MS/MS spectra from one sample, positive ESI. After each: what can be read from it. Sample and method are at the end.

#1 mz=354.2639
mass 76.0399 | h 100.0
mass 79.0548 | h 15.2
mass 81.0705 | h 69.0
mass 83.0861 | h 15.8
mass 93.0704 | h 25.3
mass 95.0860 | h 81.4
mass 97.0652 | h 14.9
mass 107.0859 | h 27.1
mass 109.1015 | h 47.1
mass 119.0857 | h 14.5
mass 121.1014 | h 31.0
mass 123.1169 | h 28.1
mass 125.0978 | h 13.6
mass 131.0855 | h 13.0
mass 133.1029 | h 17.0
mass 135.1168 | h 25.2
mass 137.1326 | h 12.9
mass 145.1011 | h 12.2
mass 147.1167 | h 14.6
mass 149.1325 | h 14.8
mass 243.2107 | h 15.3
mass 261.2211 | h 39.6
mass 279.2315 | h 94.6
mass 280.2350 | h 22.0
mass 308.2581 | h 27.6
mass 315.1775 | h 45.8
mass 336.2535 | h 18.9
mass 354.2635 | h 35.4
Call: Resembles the [M+H]+ spectrum of FA 18:2 amide of glycine (m/z 338.2690); the precursor differs by +O. That gives C20H35NO4 ([M+H]+). Treat the relationship as a lead only. Elutes at 3.5 min.
Peak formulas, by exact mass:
- 76.0399 C2H6NO2+
- 79.0548 C6H7+
- 81.0705 C6H9+
- 83.0861 C6H11+
- 93.0704 C7H9+
- 95.0860 C7H11+
- 97.0652 C6H9O+
- 107.0859 C8H11+
- 109.1015 C8H13+
- 119.0857 C9H11+
- 123.1169 C9H15+
- 135.1168 C10H15+
- 137.1326 C10H17+
- 147.1167 C11H15+
- 149.1325 C11H17+
- 261.2211 C18H29O+ (loss of C2H7NO3)
- 279.2315 C18H31O2+ (loss of C2H5NO2)
- 308.2581 C19H34NO2+ (loss of CH2O2)
- 354.2635 precursor

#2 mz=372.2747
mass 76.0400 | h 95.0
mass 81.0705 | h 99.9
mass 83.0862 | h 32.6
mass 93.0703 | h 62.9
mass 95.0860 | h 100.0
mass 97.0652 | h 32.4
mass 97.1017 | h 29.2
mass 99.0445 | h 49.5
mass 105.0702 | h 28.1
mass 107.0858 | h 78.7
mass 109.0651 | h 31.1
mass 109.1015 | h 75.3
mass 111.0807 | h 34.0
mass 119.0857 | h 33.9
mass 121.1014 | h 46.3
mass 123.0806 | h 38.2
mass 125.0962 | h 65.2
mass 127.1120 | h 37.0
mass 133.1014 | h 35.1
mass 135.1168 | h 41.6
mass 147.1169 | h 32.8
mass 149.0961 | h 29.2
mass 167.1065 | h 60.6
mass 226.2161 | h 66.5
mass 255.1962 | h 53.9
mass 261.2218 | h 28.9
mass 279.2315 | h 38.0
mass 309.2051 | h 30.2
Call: Tentative composition C20H38NO5+. (p = 0.78). Elutes at 3.8 min.
Peak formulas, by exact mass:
- 76.0400 C2H6NO2+
- 81.0705 C6H9+
- 83.0862 C6H11+
- 93.0703 C7H9+
- 95.0860 C7H11+
- 97.0652 C6H9O+
- 97.1017 C7H13+
- 99.0445 C5H7O2+
- 105.0702 C8H9+
- 107.0858 C8H11+
- 109.0651 C7H9O+
- 109.1015 C8H13+
- 111.0807 C7H11O+
- 119.0857 C9H11+
- 127.1120 C8H15O+
- 133.1014 C10H13+
- 135.1168 C10H15+
- 147.1169 C11H15+
- 149.0961 C10H13O+
- 167.1065 C10H15O2+
- 226.2161 C14H28NO+
- 255.1962 C15H27O3+
- 261.2218 C18H29O+
- 279.2315 C18H31O2+ (loss of C2H7NO3)

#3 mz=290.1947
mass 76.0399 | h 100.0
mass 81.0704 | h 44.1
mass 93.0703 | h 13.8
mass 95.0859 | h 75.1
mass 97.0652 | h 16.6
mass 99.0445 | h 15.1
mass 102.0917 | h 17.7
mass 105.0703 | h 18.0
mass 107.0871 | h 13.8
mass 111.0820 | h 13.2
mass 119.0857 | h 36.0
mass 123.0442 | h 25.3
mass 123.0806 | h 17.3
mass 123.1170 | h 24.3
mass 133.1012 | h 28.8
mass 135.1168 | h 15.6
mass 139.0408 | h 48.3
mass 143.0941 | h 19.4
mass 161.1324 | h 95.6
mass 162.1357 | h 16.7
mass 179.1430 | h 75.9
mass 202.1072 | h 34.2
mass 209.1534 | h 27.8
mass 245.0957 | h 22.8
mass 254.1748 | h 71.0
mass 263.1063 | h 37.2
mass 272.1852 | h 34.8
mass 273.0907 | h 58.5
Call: Ion C14H28NO5+, likely [M+H]+ of C14H27NO5; structure open. (p = 0.97). Elutes at 2.4 min.
Peak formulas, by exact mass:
- 76.0399 C2H6NO2+
- 81.0704 C6H9+
- 93.0703 C7H9+
- 95.0859 C7H11+
- 97.0652 C6H9O+
- 99.0445 C5H7O2+
- 102.0917 C5H12NO+
- 105.0703 C8H9+
- 119.0857 C9H11+
- 123.0442 C7H7O2+
- 123.1170 C9H15+
- 133.1012 C10H13+
- 135.1168 C10H15+
- 161.1324 C12H17+
- 179.1430 C12H19O+
- 202.1072 C9H16NO4+ (loss of C5H12O)
- 209.1534 C13H21O2+ (loss of CH7NO3)
- 254.1748 C14H24NO3+ (loss of 2 H2O)
- 272.1852 C14H26NO4+ (loss of H2O)

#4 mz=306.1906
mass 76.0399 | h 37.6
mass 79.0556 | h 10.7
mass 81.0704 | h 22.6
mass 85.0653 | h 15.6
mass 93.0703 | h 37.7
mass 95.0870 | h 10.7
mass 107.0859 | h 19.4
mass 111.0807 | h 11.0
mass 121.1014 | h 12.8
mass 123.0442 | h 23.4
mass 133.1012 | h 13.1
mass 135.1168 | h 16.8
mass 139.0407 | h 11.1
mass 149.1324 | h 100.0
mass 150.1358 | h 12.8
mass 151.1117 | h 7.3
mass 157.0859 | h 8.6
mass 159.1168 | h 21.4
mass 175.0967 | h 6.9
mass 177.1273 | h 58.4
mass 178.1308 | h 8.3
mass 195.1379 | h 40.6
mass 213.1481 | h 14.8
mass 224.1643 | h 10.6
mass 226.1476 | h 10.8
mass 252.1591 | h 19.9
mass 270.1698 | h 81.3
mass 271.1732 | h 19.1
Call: Ion C14H28NO6+, likely [M+H]+ of C14H27NO6; structure open. (p = 0.95). Elutes at 1.7 min.
Peak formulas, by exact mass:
- 76.0399 C2H6NO2+
- 81.0704 C6H9+
- 85.0653 C5H9O+
- 93.0703 C7H9+
- 107.0859 C8H11+
- 111.0807 C7H11O+
- 123.0442 C7H7O2+
- 133.1012 C10H13+
- 135.1168 C10H15+
- 149.1324 C11H17+
- 151.1117 C10H15O+
- 157.0859 C8H13O3+
- 159.1168 C12H15+
- 175.0967 C8H15O4+
- 177.1273 C12H17O+
- 195.1379 C12H19O2+
- 213.1481 C12H21O3+ (loss of C2H7NO3)
- 224.1643 C13H22NO2+ (loss of CH6O4)
- 252.1591 C14H22NO3+ (loss of 3 H2O)
- 270.1698 C14H24NO4+ (loss of 2 H2O)

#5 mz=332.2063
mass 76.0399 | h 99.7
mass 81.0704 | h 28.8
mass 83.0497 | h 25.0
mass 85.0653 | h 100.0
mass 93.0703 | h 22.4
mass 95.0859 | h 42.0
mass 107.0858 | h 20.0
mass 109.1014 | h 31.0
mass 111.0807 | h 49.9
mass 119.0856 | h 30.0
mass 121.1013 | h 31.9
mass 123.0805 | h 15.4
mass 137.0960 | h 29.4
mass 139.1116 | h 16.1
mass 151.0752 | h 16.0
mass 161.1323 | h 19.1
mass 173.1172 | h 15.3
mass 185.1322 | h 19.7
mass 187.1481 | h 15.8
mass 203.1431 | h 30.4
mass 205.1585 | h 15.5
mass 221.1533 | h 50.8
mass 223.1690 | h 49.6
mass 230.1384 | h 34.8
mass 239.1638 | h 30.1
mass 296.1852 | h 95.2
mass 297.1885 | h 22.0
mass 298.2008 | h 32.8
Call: Ion C16H30NO6+, likely [M+H]+ of C16H29NO6; structure open. (p = 0.93). Elutes at 2.5 min.
Peak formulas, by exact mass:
- 76.0399 C2H6NO2+
- 81.0704 C6H9+
- 83.0497 C5H7O+
- 85.0653 C5H9O+
- 93.0703 C7H9+
- 95.0859 C7H11+
- 107.0858 C8H11+
- 109.1014 C8H13+
- 111.0807 C7H11O+
- 119.0856 C9H11+
- 137.0960 C9H13O+
- 139.1116 C9H15O+
- 151.0752 C9H11O2+
- 161.1323 C12H17+
- 173.1172 C9H17O3+
- 185.1322 C14H17+
- 187.1481 C14H19+
- 203.1431 C14H19O+
- 205.1585 C14H21O+
- 221.1533 C14H21O2+
- 223.1690 C14H23O2+
- 230.1384 C11H20NO4+
- 239.1638 C14H23O3+ (loss of C2H7NO3)
- 296.1852 C16H26NO4+ (loss of 2 H2O)

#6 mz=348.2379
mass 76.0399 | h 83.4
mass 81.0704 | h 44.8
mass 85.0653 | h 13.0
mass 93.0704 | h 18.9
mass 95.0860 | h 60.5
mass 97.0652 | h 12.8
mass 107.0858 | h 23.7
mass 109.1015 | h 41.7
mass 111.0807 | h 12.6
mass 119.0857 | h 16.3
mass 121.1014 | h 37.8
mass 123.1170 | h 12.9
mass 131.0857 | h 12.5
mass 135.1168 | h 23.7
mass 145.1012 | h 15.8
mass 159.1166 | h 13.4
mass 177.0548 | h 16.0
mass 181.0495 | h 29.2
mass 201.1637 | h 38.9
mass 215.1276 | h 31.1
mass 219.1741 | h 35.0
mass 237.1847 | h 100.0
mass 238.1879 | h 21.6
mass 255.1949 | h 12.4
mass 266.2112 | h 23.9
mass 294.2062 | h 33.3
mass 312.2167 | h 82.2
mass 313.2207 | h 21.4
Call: Ion C17H34NO6+, likely [M+H]+ of C17H33NO6; structure open. (p = 0.97). Elutes at 2.6 min.
Peak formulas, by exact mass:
- 76.0399 C2H6NO2+
- 81.0704 C6H9+
- 85.0653 C5H9O+
- 93.0704 C7H9+
- 95.0860 C7H11+
- 97.0652 C6H9O+
- 107.0858 C8H11+
- 109.1015 C8H13+
- 111.0807 C7H11O+
- 119.0857 C9H11+
- 123.1170 C9H15+
- 131.0857 C10H11+
- 135.1168 C10H15+
- 145.1012 C11H13+
- 159.1166 C12H15+
- 177.0548 C10H9O3+
- 181.0495 C9H9O4+
- 201.1637 C15H21+
- 215.1276 C11H19O4+
- 219.1741 C15H23O+
- 237.1847 C15H25O2+
- 255.1949 C15H27O3+ (loss of C2H7NO3)
- 266.2112 C16H28NO2+ (loss of CH6O4)
- 294.2062 C17H28NO3+ (loss of 3 H2O)
- 312.2167 C17H30NO4+ (loss of 2 H2O)

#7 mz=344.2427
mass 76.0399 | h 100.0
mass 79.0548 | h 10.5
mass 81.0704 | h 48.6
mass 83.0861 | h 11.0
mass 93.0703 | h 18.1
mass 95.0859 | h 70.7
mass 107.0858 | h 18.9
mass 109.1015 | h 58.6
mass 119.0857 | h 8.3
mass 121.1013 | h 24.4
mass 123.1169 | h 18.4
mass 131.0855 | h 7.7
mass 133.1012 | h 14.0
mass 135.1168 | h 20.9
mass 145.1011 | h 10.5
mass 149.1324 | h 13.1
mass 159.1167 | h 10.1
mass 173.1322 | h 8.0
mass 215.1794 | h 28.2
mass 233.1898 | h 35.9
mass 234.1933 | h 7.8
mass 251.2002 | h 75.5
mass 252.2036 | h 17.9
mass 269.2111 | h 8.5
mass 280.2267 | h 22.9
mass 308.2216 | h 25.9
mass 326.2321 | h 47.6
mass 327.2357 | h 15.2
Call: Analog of 3-hydroxyhexadecanoyl glycine (CCCCCCCCCCCCCC(O)CC(=O)NCC(=O)O); mass difference +13.9793, +O -H2. Likely C18H33NO5, observed as [M+H]+. The formula is firmer than the structure. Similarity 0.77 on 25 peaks. Elutes at 2.9 min.
Peak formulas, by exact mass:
- 76.0399 C2H6NO2+
- 79.0548 C6H7+
- 81.0704 C6H9+
- 83.0861 C6H11+
- 93.0703 C7H9+
- 95.0859 C7H11+
- 107.0858 C8H11+
- 109.1015 C8H13+
- 123.1169 C9H15+
- 135.1168 C10H15+
- 149.1324 C11H17+
- 233.1898 C16H25O+
- 251.2002 C16H27O2+ (loss of C2H7NO3)
- 280.2267 C17H30NO2+ (loss of CH2O2 + H2O)
- 308.2216 C18H30NO3+ (loss of 2 H2O)
- 326.2321 C18H32NO4+ (loss of H2O)

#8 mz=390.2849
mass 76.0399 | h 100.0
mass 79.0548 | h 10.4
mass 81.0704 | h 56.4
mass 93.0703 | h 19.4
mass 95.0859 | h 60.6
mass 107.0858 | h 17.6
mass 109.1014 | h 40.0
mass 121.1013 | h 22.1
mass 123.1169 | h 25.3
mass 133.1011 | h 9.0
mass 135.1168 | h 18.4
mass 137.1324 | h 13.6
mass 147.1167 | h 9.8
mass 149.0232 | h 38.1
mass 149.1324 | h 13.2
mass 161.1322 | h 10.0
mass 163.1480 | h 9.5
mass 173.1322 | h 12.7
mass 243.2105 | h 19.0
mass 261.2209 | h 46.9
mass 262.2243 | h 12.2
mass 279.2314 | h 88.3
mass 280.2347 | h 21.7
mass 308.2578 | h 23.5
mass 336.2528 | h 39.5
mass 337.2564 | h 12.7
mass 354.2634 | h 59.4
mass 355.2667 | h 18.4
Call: Ion C20H40NO6+, likely [M+H]+ of C20H39NO6; structure open. Class: Carboxylic acids and derivatives. (p = 0.97). Elutes at 3.5 min.
Possible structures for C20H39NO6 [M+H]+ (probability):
- O=C(O)CNC(=O)CCCCCCCC(O)C(O)CCCCCCCCO (in silico), p=12%
- something else, p=88%
Peak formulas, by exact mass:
- 76.0399 C2H6NO2+
- 79.0548 C6H7+
- 81.0704 C6H9+
- 93.0703 C7H9+
- 95.0859 C7H11+
- 107.0858 C8H11+
- 109.1014 C8H13+
- 123.1169 C9H15+
- 133.1011 C10H13+
- 135.1168 C10H15+
- 137.1324 C10H17+
- 147.1167 C11H15+
- 149.0232 C8H5O3+
- 149.1324 C11H17+
- 161.1322 C12H17+
- 163.1480 C12H19+
- 173.1322 C13H17+
- 243.2105 C18H27+
- 261.2209 C18H29O+
- 279.2314 C18H31O2+
- 308.2578 C19H34NO2+ (loss of CH6O4)
- 336.2528 C20H34NO3+ (loss of 3 H2O)
- 354.2634 C20H36NO4+ (loss of 2 H2O)

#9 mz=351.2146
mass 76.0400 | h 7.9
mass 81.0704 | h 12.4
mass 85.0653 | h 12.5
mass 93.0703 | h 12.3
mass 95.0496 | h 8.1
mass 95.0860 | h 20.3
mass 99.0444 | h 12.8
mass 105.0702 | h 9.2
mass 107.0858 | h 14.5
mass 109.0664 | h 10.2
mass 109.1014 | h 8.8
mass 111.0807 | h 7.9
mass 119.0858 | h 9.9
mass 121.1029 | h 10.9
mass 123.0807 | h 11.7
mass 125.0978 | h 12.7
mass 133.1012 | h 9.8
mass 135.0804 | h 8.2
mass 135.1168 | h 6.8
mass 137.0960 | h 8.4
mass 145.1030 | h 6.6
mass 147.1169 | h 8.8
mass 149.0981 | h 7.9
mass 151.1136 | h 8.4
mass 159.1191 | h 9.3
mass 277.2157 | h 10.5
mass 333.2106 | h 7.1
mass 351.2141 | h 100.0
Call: Ion formula C18H32NaO5+; adduct and structure open. This ion alone may not settle the call. (p = 0.97). Elutes at 4.0 min.
Peak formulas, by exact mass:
- 81.0704 C6H9+
- 85.0653 C5H9O+
- 93.0703 C7H9+
- 95.0496 C6H7O+
- 95.0860 C7H11+
- 99.0444 C5H7O2+
- 105.0702 C8H9+
- 107.0858 C8H11+
- 109.1014 C8H13+
- 111.0807 C7H11O+
- 119.0858 C9H11+
- 133.1012 C10H13+
- 135.1168 C10H15+
- 137.0960 C9H13O+
- 147.1169 C11H15+
- 277.2157 C18H29O2+ (loss of H3NaO3)
- 351.2141 precursor

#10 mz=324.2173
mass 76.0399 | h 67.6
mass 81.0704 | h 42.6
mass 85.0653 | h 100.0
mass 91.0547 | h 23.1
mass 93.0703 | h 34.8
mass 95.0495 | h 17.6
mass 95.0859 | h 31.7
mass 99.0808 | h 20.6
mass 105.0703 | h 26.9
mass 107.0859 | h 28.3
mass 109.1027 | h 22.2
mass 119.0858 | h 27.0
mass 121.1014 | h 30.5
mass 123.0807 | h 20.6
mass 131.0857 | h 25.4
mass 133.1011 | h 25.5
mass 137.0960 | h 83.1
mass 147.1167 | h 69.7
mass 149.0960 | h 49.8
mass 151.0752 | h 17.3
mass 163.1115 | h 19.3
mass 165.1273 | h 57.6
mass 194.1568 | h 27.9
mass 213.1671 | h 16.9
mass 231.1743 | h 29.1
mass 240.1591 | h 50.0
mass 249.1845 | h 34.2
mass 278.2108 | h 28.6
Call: Tentative composition C18H30NO4+. This ion alone may not settle the call. (p = 0.51). Elutes at 4.7 min.
Peak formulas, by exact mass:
- 81.0704 C6H9+
- 85.0653 C5H9O+
- 91.0547 C7H7+
- 93.0703 C7H9+
- 95.0495 C6H7O+
- 95.0859 C7H11+
- 99.0808 C6H11O+
- 105.0703 C8H9+
- 107.0859 C8H11+
- 119.0858 C9H11+
- 131.0857 C10H11+
- 133.1011 C10H13+
- 137.0960 C9H13O+
- 147.1167 C11H15+
- 149.0960 C10H13O+
- 151.0752 C9H11O2+
- 163.1115 C11H15O+
- 165.1273 C11H17O+
- 231.1743 C16H23O+ (loss of C2H7NO3)
- 240.1591 C13H22NO3+ (loss of C5H8O)
- 249.1845 C16H25O2+ (loss of C2H5NO2)
- 278.2108 C17H28NO2+ (loss of CH2O2)

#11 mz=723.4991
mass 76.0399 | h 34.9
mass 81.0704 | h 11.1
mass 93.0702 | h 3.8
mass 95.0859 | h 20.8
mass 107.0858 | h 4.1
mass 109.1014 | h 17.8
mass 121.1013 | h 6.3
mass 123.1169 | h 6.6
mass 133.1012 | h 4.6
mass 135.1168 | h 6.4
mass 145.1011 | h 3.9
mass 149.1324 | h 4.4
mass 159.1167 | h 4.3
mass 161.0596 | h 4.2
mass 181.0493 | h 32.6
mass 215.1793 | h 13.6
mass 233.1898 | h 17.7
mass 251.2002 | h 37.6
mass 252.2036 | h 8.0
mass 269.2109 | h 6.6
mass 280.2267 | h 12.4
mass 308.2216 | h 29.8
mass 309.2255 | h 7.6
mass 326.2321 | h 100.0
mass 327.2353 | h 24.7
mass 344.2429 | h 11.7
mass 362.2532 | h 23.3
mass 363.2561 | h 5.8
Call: Ion formula C36H71N2O12+; adduct and structure open. (p = 0.94). Elutes at 2.8 min.
Possible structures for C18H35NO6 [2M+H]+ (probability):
- O=C(O)CNC(=O)CCCCCCCC(O)C(O)CCCCCCO (in silico), p=13%
- something else, p=87%
Peak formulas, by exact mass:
- 76.0399 C2H6NO2+
- 81.0704 C6H9+
- 95.0859 C7H11+
- 107.0858 C8H11+
- 109.1014 C8H13+
- 123.1169 C9H15+
- 133.1012 C10H13+
- 135.1168 C10H15+
- 149.1324 C11H17+
- 159.1167 C12H15+
- 161.0596 C10H9O2+
- 181.0493 C9H9O4+
- 215.1793 C16H23+
- 233.1898 C16H25O+
- 251.2002 C16H27O2+
- 269.2109 C16H29O3+
- 280.2267 C17H30NO2+
- 308.2216 C18H30NO3+
- 326.2321 C18H32NO4+
- 344.2429 C18H34NO5+
- 362.2532 C18H36NO6+

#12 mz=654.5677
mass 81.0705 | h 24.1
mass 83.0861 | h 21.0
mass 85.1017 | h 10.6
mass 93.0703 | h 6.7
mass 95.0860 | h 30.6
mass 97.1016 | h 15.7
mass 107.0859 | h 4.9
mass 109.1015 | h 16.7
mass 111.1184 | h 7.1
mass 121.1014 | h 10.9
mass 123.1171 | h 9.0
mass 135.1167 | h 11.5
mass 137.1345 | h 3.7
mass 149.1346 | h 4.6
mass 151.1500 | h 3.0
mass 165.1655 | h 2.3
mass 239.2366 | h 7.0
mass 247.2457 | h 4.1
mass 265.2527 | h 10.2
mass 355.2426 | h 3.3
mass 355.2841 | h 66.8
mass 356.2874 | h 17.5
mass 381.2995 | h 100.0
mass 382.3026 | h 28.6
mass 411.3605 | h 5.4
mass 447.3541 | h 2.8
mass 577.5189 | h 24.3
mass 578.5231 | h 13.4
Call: Ion C39H76NO6+, likely [M+NH4]+ of C39H72O6; structure open. Class: Glycerolipids. (p = 0.95). Elutes at 6.6 min.
Peak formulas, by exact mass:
- 81.0705 C6H9+
- 83.0861 C6H11+
- 85.1017 C6H13+
- 93.0703 C7H9+
- 95.0860 C7H11+
- 97.1016 C7H13+
- 107.0859 C8H11+
- 109.1015 C8H13+
- 123.1171 C9H15+
- 135.1167 C10H15+
- 239.2366 C16H31O+
- 265.2527 C18H33O+
- 355.2841 C21H39O4+
- 381.2995 C23H41O4+
- 577.5189 C37H69O4+ (loss of C2H7NO2)

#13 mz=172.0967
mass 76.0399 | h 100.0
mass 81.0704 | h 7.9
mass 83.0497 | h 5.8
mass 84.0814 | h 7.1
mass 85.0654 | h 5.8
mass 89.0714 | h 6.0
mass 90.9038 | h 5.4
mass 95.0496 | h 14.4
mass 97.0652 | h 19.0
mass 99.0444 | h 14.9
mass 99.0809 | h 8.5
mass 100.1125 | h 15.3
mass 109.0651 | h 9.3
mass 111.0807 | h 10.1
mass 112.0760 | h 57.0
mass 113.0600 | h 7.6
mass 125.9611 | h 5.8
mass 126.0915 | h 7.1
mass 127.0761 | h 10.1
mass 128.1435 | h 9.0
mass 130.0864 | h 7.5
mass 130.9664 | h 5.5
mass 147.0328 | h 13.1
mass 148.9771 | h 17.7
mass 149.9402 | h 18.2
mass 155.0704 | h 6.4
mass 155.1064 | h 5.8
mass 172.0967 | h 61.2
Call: Ion formula C8H14NO3+; adduct and structure open. (p = 1.00). Elutes at 0.6 min.
Peak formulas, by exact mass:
- 76.0399 C2H6NO2+ (loss of C6H8O)
- 81.0704 C6H9+ (loss of C2H5NO3)
- 83.0497 C5H7O+ (loss of C3H7NO2)
- 84.0814 C5H10N+ (loss of C3H4O3)
- 85.0654 C5H9O+ (loss of C3H5NO2)
- 95.0496 C6H7O+ (loss of C2H7NO2)
- 97.0652 C6H9O+ (loss of C2H5NO2)
- 99.0444 C5H7O2+ (loss of C3H7NO)
- 99.0809 C6H11O+ (loss of C2H3NO2)
- 100.1125 C6H14N+ (loss of C2O3)
- 109.0651 C7H9O+ (loss of CH5NO2)
- 111.0807 C7H11O+ (loss of CH3NO2)
- 112.0760 C6H10NO+ (loss of C2H4O2)
- 113.0600 C6H9O2+ (loss of C2H5NO)
- 126.0915 C7H12NO+ (loss of CH2O2)
- 127.0761 C7H11O2+ (loss of CH3NO)
- 130.0864 C6H12NO2+ (loss of C2H2O)
- 155.0704 C8H11O3+ (loss of NH3)
- 172.0967 precursor

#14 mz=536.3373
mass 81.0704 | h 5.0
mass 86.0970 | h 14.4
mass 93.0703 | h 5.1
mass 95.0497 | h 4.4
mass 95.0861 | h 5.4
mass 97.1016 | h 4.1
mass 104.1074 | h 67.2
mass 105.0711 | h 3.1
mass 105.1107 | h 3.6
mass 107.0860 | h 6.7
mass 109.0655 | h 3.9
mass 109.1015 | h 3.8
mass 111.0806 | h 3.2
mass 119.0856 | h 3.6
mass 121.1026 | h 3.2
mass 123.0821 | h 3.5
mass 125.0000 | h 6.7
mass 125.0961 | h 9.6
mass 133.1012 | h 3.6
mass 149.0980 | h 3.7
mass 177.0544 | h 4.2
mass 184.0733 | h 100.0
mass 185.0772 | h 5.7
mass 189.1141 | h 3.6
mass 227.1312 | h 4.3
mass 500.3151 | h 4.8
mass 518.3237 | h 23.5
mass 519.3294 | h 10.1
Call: Ion formula C26H51NO8P+; adduct and structure open. (p = 0.96). Elutes at 4.4 min.
Peak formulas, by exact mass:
- 81.0704 C6H9+
- 86.0970 C5H12N+
- 93.0703 C7H9+
- 95.0497 C6H7O+
- 95.0861 C7H11+
- 97.1016 C7H13+
- 104.1074 C5H14NO+
- 107.0860 C8H11+
- 125.0000 C2H6O4P+
- 177.0544 C10H9O3+
- 184.0733 C5H15NO4P+
- 500.3151 C26H47NO6P+ (loss of 2 H2O)
- 518.3237 C26H49NO7P+ (loss of H2O)

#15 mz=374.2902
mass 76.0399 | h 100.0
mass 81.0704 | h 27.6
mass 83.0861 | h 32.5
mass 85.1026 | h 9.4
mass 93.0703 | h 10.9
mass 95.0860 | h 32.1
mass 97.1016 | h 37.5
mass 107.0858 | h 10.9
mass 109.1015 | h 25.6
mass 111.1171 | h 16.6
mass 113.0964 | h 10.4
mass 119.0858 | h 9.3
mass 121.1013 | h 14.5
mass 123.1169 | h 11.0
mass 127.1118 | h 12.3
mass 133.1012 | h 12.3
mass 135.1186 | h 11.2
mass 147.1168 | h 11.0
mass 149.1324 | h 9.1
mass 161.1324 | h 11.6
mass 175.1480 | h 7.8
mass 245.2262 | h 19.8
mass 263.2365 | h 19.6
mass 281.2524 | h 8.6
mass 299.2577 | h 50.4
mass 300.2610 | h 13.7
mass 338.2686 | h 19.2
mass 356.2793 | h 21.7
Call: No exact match. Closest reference: 3-hydroxyhexadecanoyl glycine, CCCCCCCCCCCCCC(O)CC(=O)NCC(=O)O ([M+H]+ 330.2639), shifted by +44.0262 (+C2H4O). Formula C20H39NO5, [M+H]+. The scaffold is a hypothesis. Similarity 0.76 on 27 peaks. Elutes at 4.6 min.
Peak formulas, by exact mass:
- 76.0399 C2H6NO2+
- 81.0704 C6H9+
- 83.0861 C6H11+
- 93.0703 C7H9+
- 95.0860 C7H11+
- 97.1016 C7H13+
- 107.0858 C8H11+
- 109.1015 C8H13+
- 111.1171 C8H15+
- 113.0964 C7H13O+
- 123.1169 C9H15+
- 127.1118 C8H15O+
- 149.1324 C11H17+
- 263.2365 C18H31O+
- 356.2793 C20H38NO4+ (loss of H2O)

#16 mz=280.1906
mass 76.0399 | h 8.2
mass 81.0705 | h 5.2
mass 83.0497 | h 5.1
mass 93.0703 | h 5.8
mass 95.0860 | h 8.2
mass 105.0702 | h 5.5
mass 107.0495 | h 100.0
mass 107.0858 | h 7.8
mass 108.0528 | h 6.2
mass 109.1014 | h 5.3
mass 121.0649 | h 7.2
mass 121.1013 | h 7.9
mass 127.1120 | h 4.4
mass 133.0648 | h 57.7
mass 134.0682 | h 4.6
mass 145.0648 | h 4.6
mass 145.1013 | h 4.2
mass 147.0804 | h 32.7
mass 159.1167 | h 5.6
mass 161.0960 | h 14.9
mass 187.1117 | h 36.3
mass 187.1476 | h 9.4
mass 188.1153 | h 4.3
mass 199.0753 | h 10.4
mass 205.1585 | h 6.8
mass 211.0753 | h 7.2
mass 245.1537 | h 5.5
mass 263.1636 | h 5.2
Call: Ion formula C16H26NO3+; adduct and structure open. (p = 1.00). Elutes at 2.8 min.
Peak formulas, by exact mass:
- 81.0705 C6H9+
- 83.0497 C5H7O+
- 93.0703 C7H9+
- 95.0860 C7H11+
- 105.0702 C8H9+
- 107.0495 C7H7O+
- 107.0858 C8H11+
- 109.1014 C8H13+
- 121.0649 C8H9O+
- 127.1120 C8H15O+
- 133.0648 C9H9O+
- 145.0648 C10H9O+
- 145.1013 C11H13+
- 147.0804 C10H11O+
- 159.1167 C12H15+
- 161.0960 C11H13O+
- 187.1117 C13H15O+ (loss of C3H11NO2)
- 187.1476 C14H19+ (loss of C2H7NO3)
- 205.1585 C14H21O+ (loss of C2H5NO2)
- 245.1537 C16H21O2+ (loss of H2O + NH3)
- 263.1636 C16H23O3+ (loss of NH3)

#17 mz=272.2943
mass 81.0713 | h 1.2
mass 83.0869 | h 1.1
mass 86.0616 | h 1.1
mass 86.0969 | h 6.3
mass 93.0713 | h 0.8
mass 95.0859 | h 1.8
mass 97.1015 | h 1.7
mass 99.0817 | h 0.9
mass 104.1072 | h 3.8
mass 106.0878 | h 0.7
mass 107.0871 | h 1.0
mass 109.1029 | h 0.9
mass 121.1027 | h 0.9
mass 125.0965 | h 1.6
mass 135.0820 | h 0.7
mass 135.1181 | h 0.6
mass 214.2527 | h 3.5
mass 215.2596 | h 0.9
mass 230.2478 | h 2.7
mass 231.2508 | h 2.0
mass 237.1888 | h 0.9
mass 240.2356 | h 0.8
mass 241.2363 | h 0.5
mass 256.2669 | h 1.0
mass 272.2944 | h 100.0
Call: Ion formula C17H38NO+; adduct and structure open. (p = 0.90). Elutes at 4.8 min.
Possible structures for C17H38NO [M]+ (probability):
- dodecyl-(2-hydroxypropyl)-dimethylazanium, CCCCCCCCCCCC[N+](C)(C)CC(C)O, p=13%
- something else, p=87%
Peak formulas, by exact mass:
- 86.0969 C5H12N+
- 95.0859 C7H11+
- 97.1015 C7H13+
- 104.1072 C5H14NO+
- 214.2527 C14H32N+ (loss of C3H6O)
- 230.2478 C14H32NO+ (loss of C3H6)
- 272.2944 precursor

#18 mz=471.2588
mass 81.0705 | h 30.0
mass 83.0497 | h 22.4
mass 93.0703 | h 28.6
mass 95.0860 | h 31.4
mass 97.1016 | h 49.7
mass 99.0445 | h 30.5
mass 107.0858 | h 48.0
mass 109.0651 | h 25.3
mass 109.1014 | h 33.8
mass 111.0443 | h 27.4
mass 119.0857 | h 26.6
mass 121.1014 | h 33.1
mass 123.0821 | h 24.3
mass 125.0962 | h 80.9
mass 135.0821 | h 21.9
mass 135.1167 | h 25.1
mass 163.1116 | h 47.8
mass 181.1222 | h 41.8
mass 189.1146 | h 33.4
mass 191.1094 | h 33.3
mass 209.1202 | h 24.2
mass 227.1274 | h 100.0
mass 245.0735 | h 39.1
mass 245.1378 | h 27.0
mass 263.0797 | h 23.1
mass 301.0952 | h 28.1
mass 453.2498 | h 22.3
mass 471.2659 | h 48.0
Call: Tentative composition C24H39O9+. (p = 0.88). Elutes at 4.1 min.
Peak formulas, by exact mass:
- 81.0705 C6H9+
- 83.0497 C5H7O+
- 93.0703 C7H9+
- 95.0860 C7H11+
- 97.1016 C7H13+
- 99.0445 C5H7O2+
- 107.0858 C8H11+
- 109.0651 C7H9O+
- 109.1014 C8H13+
- 111.0443 C6H7O2+
- 119.0857 C9H11+
- 135.1167 C10H15+
- 163.1116 C11H15O+
- 181.1222 C11H17O2+
- 227.1274 C12H19O4+
- 245.1378 C12H21O5+
- 453.2498 C24H37O8+ (loss of H2O)

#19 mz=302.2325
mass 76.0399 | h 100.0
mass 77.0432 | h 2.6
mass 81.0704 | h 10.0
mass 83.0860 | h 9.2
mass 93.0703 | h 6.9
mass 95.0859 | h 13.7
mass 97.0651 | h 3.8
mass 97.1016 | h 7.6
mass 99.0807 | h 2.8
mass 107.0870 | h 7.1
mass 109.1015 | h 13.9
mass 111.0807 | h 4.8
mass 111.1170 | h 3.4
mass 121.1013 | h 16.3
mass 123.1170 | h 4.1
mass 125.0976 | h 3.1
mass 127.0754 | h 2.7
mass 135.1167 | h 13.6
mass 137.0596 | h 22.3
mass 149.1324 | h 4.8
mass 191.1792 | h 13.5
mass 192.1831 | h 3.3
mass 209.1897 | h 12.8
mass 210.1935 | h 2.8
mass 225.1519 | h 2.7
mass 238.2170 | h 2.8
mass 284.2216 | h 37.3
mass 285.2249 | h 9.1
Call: Ion C16H32NO4+, likely [M+H]+ of C16H31NO4; structure open. Class: Carboxylic acids and derivatives. (p = 0.99). Elutes at 4.1 min.
Peak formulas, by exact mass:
- 76.0399 C2H6NO2+
- 81.0704 C6H9+
- 83.0860 C6H11+
- 93.0703 C7H9+
- 95.0859 C7H11+
- 97.1016 C7H13+
- 109.1015 C8H13+
- 111.0807 C7H11O+
- 123.1170 C9H15+
- 135.1167 C10H15+
- 137.0596 C8H9O2+
- 149.1324 C11H17+
- 191.1792 C14H23+
- 209.1897 C14H25O+ (loss of C2H7NO3)
- 284.2216 C16H30NO3+ (loss of H2O)

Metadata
Listed for the study as a whole: Homo sapiens, environmental samples
MS platform: Orbitrap (Q-Exactive)
Study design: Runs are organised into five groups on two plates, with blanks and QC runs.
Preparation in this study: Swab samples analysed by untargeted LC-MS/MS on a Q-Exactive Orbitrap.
Sample: material: swab
MassIVE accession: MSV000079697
